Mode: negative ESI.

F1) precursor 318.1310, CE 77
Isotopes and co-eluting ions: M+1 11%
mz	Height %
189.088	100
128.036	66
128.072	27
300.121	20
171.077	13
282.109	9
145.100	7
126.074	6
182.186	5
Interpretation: The ion is C12H20N3O7-. Likely class: Carboxylic acids and derivatives. It comes off at 837 s.
Assigned peaks: 128.036 C5H6NO3-; 128.072 C6H10NO2-; 171.077 C7H11N2O3-; 189.088 C7H13N2O4-; 282.109 C12H16N3O5-; 300.121 C12H18N3O6-

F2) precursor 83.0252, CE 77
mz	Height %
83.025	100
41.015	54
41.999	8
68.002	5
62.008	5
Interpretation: Ion C3H3N2O-, likely [M-H]- of C3H4N2O; structure open. It comes off at 838 s.
Assigned peaks: 41.999 CNO-; 68.002 C2N2O-•; 83.025 C3H3N2O- precursor
Ranked candidates for C3H4N2O [M-H]-: N-cyanoacetamide, CC(=O)NC#N: 37%; none of these: 63%

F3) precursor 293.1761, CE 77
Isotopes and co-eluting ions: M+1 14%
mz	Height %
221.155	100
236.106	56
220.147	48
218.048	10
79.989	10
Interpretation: The ion is C17H25O4-. Likely class: Prenol lipids. It comes off at 839 s.
Assigned peaks: 220.147 C14H20O2-•; 221.155 C14H21O2-; 236.106 C13H16O4-•

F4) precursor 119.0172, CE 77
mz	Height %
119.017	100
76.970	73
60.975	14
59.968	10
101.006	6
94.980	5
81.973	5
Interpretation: Best ion formula, uncertain: C4H7O2S-. Likely class: Sulfonyls. It comes off at 839 s.
Assigned peaks: 60.975 CHOS-; 76.970 CHO2S-; 101.006 C4H5OS-; 119.017 C4H7O2S- precursor

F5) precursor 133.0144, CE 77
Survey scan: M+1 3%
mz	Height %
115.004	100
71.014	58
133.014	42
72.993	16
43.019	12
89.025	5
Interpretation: C4H6O5, seen as [M-H]-. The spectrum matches Malic acid, C(=O)(O)CC(O)C(=O)O (MSI level 2). Class: Hydroxy acids and derivatives. It comes off at 839 s.
Assigned peaks: 43.019 C2H3O-; 71.014 C3H3O2-; 72.993 C2HO3-; 89.025 C3H5O3-; 115.004 C4H3O4-; 133.014 C4H5O5- precursor

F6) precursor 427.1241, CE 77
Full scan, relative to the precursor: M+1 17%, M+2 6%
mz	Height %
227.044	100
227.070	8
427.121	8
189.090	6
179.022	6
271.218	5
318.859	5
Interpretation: Unassigned. It comes off at 840 s.

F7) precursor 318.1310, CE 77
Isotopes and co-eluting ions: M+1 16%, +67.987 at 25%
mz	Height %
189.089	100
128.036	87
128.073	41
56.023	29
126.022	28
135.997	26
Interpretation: The ion is C12H20N3O7-. Likely class: Carboxylic acids and derivatives. It comes off at 841 s.
Assigned peaks: 128.036 C5H6NO3-; 128.073 C6H10NO2-; 189.089 C7H13N2O4-

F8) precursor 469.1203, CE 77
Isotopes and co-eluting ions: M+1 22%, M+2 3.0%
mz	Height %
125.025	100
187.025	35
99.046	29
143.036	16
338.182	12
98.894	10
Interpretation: Best ion formula, uncertain: C17H25O15-. Likely class: Organooxygen compounds. It comes off at 842 s.
Assigned peaks: 99.046 C5H7O2-; 125.025 C6H5O3-; 143.036 C6H7O4-; 187.025 C7H7O6-

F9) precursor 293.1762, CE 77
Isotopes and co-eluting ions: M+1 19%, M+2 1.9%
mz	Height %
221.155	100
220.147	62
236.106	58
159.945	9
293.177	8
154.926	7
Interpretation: The ion is C17H25O4-. Likely class: Prenol lipids. It comes off at 842 s.
Assigned peaks: 220.147 C14H20O2-•; 221.155 C14H21O2-; 236.106 C13H16O4-•; 293.177 C17H25O4- precursor
Ranked candidates for C17H26O4 [M-H]-: Embelin, CCCCCCCC=CCCc1c(O)c(O)cc(O)c1O: 30%; none of these: 70%

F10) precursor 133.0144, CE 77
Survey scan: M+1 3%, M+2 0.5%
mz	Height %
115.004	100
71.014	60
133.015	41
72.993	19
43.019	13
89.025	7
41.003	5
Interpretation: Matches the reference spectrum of Malic acid. Formula C4H6O5, ion [M-H]-, structure C(O)(CC(=O)O)C(=O)O. Compound class: Organic acids and derivatives > Hydroxy acids and derivatives. It comes off at 843 s.
Assigned peaks: 41.003 C2HO-; 43.019 C2H3O-; 71.014 C3H3O2-; 72.993 C2HO3-; 89.025 C3H5O3-; 115.004 C4H3O4-; 133.015 C4H5O5- precursor

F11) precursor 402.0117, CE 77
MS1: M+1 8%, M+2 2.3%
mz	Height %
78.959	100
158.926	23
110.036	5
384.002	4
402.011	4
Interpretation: [M-H]- of C9H15N3O11P2: Cytidine 5'-diphosphate, N=c1ccn(C2OC(COP(=O)(O)OP(=O)(O)O)C(O)C2O)c(O)n1. Likely class: Pyrimidine nucleotides. It comes off at 845 s.
Assigned peaks: 78.959 O3P- metaphosphate; 110.036 C4H4N3O-; 384.002 C9H12N3O10P2-; 402.011 C9H14N3O11P2- precursor
Ranked candidates for C9H15N3O11P2 [M-H]-: Cytidine 5'-diphosphate, N=c1ccn(C2OC(COP(=O)(O)OP(=O)(O)O)C(O)C2O)c(O)n1: 90%; none of these: 10%

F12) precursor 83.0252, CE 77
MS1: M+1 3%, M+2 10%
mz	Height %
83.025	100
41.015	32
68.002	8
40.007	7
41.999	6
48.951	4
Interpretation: Ion C3H3N2O-, likely [M-H]- of C3H4N2O; structure open. It comes off at 846 s.
Assigned peaks: 41.999 CNO-; 68.002 C2N2O-•; 83.025 C3H3N2O- precursor
Ranked candidates for C3H4N2O [M-H]-: N-cyanoacetamide, CC(=O)NC#N: 43%; none of these: 57%

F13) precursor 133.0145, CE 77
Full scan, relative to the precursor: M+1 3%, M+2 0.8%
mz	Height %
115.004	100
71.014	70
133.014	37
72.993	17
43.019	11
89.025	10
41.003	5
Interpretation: C4H6O5, seen as [M-H]-. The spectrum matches Malic acid, O=C(O)CC(O)C(=O)O (MSI level 2). Class: Organic acids and derivatives > Hydroxy acids and derivatives. It comes off at 846 s.
Assigned peaks: 41.003 C2HO-; 43.019 C2H3O-; 71.014 C3H3O2-; 72.993 C2HO3-; 89.025 C3H5O3-; 115.004 C4H3O4-; 133.014 C4H5O5- precursor

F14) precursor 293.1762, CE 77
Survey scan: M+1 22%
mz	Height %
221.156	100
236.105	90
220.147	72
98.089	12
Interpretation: Ion C17H25O4-, likely [M-H]- of C17H26O4; structure open. It comes off at 846 s.
Assigned peaks: 220.147 C14H20O2-•; 221.156 C14H21O2-; 236.105 C13H16O4-•
Ranked candidates for C17H26O4 [M-H]-: CC(C)(C)C1=CC(O)(CCC(=O)O)C=C(C(C)(C)C)C1=O: 36%; CCOC(=O)C1=CC(O)(C(C)(C)C)C(=O)C(C(C)(C)C)=C1: 4%; (3,5-ditert-butyl-4-hydroxyphenyl) 3-hydroxypropanoate, CC(C)(C)c1cc(OC(=O)CCO)cc(C(C)(C)C)c1O: 4%; none of these: 56%

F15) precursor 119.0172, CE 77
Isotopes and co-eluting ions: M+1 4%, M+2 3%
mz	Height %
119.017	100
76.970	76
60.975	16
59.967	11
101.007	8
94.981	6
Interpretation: Best ion formula, uncertain: C4H7O2S-. Likely class: Sulfonyls. It comes off at 846 s.
Assigned peaks: 60.975 CHOS-; 76.970 CHO2S-; 101.007 C4H5OS-; 119.017 C4H7O2S- precursor

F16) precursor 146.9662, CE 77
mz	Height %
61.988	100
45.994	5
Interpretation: Unknown. It comes off at 848 s.

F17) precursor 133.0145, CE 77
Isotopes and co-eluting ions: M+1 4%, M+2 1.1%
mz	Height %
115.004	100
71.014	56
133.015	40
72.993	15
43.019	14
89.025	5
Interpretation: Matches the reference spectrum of Malic acid. Formula C4H6O5, ion [M-H]-, structure OC(=O)C(O)CC(=O)O. Compound class: Organic acids and derivatives / Hydroxy acids and derivatives. It comes off at 849 s.
Assigned peaks: 43.019 C2H3O-; 71.014 C3H3O2-; 72.993 C2HO3-; 89.025 C3H5O3-; 115.004 C4H3O4-; 133.015 C4H5O5- precursor

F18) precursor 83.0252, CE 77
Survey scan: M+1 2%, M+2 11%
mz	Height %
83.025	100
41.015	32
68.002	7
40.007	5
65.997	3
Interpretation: Ion C3H3N2O-, likely [M-H]- of C3H4N2O; structure open. It comes off at 849 s.
Assigned peaks: 68.002 C2N2O-•; 83.025 C3H3N2O- precursor
Ranked candidates for C3H4N2O [M-H]-: N-cyanoacetamide, CC(=O)NC#N: 43%; none of these: 57%

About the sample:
Species: Escherichia coli
Instrument: Thermo Orbitrap Exploris 240
Strain: clinical isolate
Dose: 4x MIC
Time: 4 h
Material: bacterial cell pellet
Project: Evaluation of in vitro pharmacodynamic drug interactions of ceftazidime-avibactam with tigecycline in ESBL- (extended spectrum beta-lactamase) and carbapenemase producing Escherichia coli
